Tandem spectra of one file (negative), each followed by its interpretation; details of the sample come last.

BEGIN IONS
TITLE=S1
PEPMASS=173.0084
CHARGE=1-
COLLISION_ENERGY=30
55.018 21 C3H3O-
57.033 21 C3H5O-
59.012 38 C2H3O2- acetate or sugar cross-ring ion
71.013 480 C3H3O2-
73.028 24 C3H5O2-
83.013 46 C4H3O2-
87.007 24 C3H3O3-
99.008 250 C4H3O3-
111.008 28 C5H3O3-
112.987 322 C4HO4- from *C1OC(=O)C(=O)C1=O
115.002 30 C4H3O4-
124.987 141
140.982 20
142.998 999 C5H3O5-
154.946 287
173.008 111 C6H5O6- (precursor)
END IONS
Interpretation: [M-H]- of Dehydroascorbic acid (C6H6O6); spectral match. O=C1OC(C(O)CO)C(=O)C1=O. Class: Organoheterocyclic compounds > Lactones. Retention time: 7.2 min.

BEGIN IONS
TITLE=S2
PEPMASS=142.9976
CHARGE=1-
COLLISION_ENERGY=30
53.002 141 C3HO-
69.033 40
71.013 422 C3H3O2-
75.007 35
85.028 52
87.007 142 C3H3O3-
96.992 42 C4HO3-
112.987 170 C4HO4-
124.987 373
140.982 48
142.998 999 C5H3O5- (precursor)
END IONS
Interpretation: The ion is C5H3O5-. (p = 0.99). Retention time: 7.3 min.

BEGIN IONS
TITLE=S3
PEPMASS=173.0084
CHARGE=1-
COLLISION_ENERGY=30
59.013 36 C2H3O2- acetate or sugar cross-ring ion
71.013 358 C3H3O2-
83.013 33 C4H3O2-
99.008 186 C4H3O3-
111.007 28
112.987 356 C4HO4- from *C1OC(=O)C(=O)C1=O
124.987 102
140.982 27
142.998 999 C5H3O5-
154.947 214
173.009 86 C6H5O6- (precursor)
END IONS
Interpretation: C6H6O6, seen as [M-H]-. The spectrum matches Dehydroascorbic acid, O=C1OC(C(O)CO)C(=O)C1=O (MSI level 2). Retention time: 7.3 min.

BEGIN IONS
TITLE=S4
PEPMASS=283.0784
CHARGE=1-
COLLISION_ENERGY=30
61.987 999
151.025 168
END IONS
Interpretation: Unassigned. Retention time: 7.3 min.

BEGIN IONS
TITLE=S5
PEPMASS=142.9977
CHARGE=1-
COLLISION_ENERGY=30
53.002 139 C3HO-
59.012 43 C2H3O2-
69.033 40
71.013 568 C3H3O2-
73.028 38
85.028 192
87.008 137 C3H3O3-
96.992 53 C4HO3-
112.987 170 C4HO4-
124.987 321
140.982 82
142.998 999 C5H3O5- (precursor)
END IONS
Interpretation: The ion is C5H3O5-. (p = 0.99). Retention time: 7.3 min.

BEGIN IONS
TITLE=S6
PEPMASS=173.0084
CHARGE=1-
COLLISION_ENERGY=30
55.018 26 C3H3O-
59.013 37 C2H3O2- acetate or sugar cross-ring ion
71.013 448 C3H3O2-
73.028 39 C3H5O2-
83.013 45 C4H3O2-
99.008 202 C4H3O3-
111.007 29 C5H3O3-
112.987 349 C4HO4- from *C1OC(=O)C(=O)C1=O
115.003 28 C4H3O4-
124.987 123
142.998 999 C5H3O5-
154.946 212
173.008 88 C6H5O6- (precursor)
END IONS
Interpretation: Level 2: Dehydroascorbic acid | C6H6O6 | [M-H]- | O=C1OC(C(O)CO)C(=O)C1=O. Retention time: 7.3 min.

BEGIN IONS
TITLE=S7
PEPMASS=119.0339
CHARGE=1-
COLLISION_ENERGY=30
59.013 331 C2H3O2-
71.013 999 C3H3O2-
72.992 227 C2HO3-
END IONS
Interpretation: The ion is C4H7O4-. (p = 0.92). Retention time: 7.3 min.

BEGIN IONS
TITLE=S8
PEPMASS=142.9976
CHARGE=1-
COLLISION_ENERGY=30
53.002 91 C3HO-
69.034 41
71.013 430 C3H3O2-
72.992 26 C2HO3-
75.074 25
85.028 204
87.008 160 C3H3O3-
96.992 38 C4HO3-
97.028 42
112.987 153 C4HO4-
124.987 351
125.024 25
140.982 49
142.998 999 C5H3O5- (precursor)
END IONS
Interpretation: The ion is C5H3O5-. (p = 0.99). Retention time: 7.4 min.

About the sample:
Organism or sample type: Arabidopsis thaliana
Mass spectrometer: Thermo Q Exactive HF hybrid Orbitrap
Preparation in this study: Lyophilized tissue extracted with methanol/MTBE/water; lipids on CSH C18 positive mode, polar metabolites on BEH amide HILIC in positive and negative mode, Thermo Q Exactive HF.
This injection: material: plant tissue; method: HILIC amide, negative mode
Study: Arabidopsis Nit1 knockout metabolomics
